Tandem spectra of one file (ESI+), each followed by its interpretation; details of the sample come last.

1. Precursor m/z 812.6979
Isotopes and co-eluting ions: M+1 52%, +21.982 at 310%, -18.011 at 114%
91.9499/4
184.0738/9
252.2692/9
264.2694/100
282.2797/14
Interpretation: hexosylceramide; HexCer 18:1;O2/24:0; C48H93NO8; [M+H]+. Double-bond positions are not determined. RT 16.9 min. CE 27.5.
Fragment ions: 282.2797 C18H36NO+; 264.2694 C18H34N+; 252.2692 C17H34N+

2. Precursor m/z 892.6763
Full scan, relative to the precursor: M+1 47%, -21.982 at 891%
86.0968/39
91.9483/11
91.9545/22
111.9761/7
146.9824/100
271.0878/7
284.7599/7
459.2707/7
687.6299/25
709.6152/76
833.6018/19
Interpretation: Ion C50H96NNaO8P+, likely [M+Na]+ of C50H96NO8P; structure open. Class: Glycerophospholipids. RT 17.3 min. CE 27.5.
Fragment ions: 833.6018 C47H87NaO8P+ (C3H9N lost); 146.9824 C2H5NaO4P+; 86.0968 C5H12N+

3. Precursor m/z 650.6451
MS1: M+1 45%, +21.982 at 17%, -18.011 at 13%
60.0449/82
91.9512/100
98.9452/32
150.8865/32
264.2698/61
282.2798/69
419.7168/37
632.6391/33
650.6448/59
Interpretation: [M+H]+ of Cer 18:1;O2/24:0, C42H83NO3 (rule-based lipid annotation). RT 17.4 min. CE 27.5.
Fragment ions: 650.6448 C42H84NO3+ (precursor); 632.6391 C42H82NO2+ (H2O lost); 282.2798 C18H36NO+; 264.2698 C18H34N+; 60.0449 C2H6NO+

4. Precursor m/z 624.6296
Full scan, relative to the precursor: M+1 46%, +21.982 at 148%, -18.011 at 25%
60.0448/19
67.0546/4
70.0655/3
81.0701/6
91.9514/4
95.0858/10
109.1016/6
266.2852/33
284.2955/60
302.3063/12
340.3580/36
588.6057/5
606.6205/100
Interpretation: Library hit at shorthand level: Cer 40:0;O2 | C40H81NO3 | [M+H]+. RT 17.2 min. CE 27.5.
Fragment ions: 606.6205 C40H80NO2+ (H2O lost); 588.6057 C40H78NO+ (2 H2O lost); 340.3580 C22H46NO+; 302.3063 C18H40NO2+; 284.2955 C18H38NO+; 266.2852 C18H36N+; 109.1016 C8H13+; 95.0858 C7H11+

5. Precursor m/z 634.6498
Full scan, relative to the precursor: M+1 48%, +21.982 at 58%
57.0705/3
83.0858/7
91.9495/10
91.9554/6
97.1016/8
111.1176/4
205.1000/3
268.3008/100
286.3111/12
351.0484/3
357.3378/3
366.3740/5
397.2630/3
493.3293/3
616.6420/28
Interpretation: Composition C42H84NO2+; not identified further. RT 17.6 min. CE 27.5.
Fragment ions: 616.6420 C42H82NO+ (H2O lost); 366.3740 C24H48NO+; 286.3111 C18H40NO+; 268.3008 C18H38N+; 111.1176 C8H15+; 97.1016 C7H13+; 83.0858 C6H11+

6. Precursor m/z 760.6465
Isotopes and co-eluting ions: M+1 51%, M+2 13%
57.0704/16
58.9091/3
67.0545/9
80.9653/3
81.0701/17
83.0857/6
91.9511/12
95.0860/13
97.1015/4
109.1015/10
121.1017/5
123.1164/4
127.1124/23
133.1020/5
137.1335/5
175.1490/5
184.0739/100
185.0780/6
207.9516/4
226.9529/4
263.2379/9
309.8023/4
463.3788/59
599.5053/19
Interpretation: triacylglycerol; TG 44:4; C47H82O6; [M+NH4]+. Only the total of carbons and double bonds is known. RT 17.2 min. CE 27.5.
Fragment ions: 599.5053 C39H67O4+; 463.3788 C29H51O4+; 263.2379 C18H31O+; 175.1490 C13H19+; 137.1335 C10H17+; 133.1020 C10H13+; 127.1124 C8H15O+; 123.1164 C9H15+; 121.1017 C9H13+; 109.1015 C8H13+; 95.0860 C7H11+; 83.0857 C6H11+; 81.0701 C6H9+; 67.0545 C5H7+; 57.0704 C4H9+

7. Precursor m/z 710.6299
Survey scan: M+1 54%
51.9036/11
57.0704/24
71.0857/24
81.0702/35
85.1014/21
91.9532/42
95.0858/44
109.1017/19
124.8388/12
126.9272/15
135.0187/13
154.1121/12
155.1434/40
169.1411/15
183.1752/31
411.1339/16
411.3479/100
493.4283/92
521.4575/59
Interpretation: Lipid: TG 40:1 (C43H80O6, [M+NH4]+). RT 17.7 min. CE 27.5.
Fragment ions: 521.4575 C33H61O4+; 493.4283 C31H57O4+; 411.3479 C25H47O4+; 183.1752 C12H23O+; 155.1434 C10H19O+; 109.1017 C8H13+; 95.0858 C7H11+; 85.1014 C6H13+; 81.0702 C6H9+; 71.0857 C5H11+; 57.0704 C4H9+

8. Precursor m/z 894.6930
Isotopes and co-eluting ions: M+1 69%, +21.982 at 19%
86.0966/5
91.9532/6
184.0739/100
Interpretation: Fragments are those of a phosphatidylcholine. Mass fits PC 44:4, C52H96NO8P, as [M+H]+. Only the total of carbons and double bonds is known. RT 17.0 min. CE 27.5.
Fragment ions: 184.0739 C5H15NO4P+; 86.0966 C5H12N+

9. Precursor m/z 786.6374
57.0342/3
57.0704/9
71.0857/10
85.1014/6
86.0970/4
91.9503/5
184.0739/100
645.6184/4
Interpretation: Lipid PE O-40:2 (C45H88NO7P, [M+H]+); chains and positions are not fixed. RT 17.0 min. CE 27.5.
Fragment ions: 645.6184 C43H81O3+; 184.0739 C5H15NO4P+; 86.0970 C5H12N+; 85.1014 C6H13+; 71.0857 C5H11+; 57.0704 C4H9+

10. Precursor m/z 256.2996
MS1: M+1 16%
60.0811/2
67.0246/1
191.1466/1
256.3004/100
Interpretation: Composition C17H38N+; not identified further. RT 17.6 min. CE 27.5.
Fragment ions: 256.3004 C17H38N+ (precursor); 60.0811 C3H10N+

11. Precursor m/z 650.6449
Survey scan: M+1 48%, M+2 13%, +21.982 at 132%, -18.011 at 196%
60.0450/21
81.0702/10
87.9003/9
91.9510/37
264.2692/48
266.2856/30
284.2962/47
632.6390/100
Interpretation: Ion C42H84NO3+, likely [M+H]+ of C42H83NO3; structure open. RT 17.1 min. CE 27.5.
Fragment ions: 632.6390 C42H82NO2+ (H2O lost); 284.2962 C18H38NO+; 266.2856 C18H36N+; 264.2692 C18H34N+; 81.0702 C6H9+; 60.0450 C2H6NO+

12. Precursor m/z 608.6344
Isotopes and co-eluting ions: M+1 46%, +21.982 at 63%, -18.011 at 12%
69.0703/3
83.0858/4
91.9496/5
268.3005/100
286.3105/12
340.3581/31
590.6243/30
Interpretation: Ion C40H82NO2+, likely [M+H]+ of C40H81NO2; structure open. RT 17.8 min. CE 27.5.
Fragment ions: 590.6243 C40H80NO+ (H2O lost); 340.3581 C22H46NO+; 286.3105 C18H40NO+; 268.3005 C18H38N+
Chance of each structure for C40H81NO2 [M+H]+: N-[(2S,3R)-3-hydroxyoctadecan-2-yl]docosanamide, CCCCCCCCCCCCCCCCCCCCCC(=O)NC(C)C(O)CCCCCCCCCCCCCCC, p=30%; none of these, p=70%

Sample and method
Organism: Mus musculus
Mass spectrometer: Thermo Q Exactive Orbitrap
Material: blood plasma
Medium: high-fat diet
Treatment: vehicle
Sample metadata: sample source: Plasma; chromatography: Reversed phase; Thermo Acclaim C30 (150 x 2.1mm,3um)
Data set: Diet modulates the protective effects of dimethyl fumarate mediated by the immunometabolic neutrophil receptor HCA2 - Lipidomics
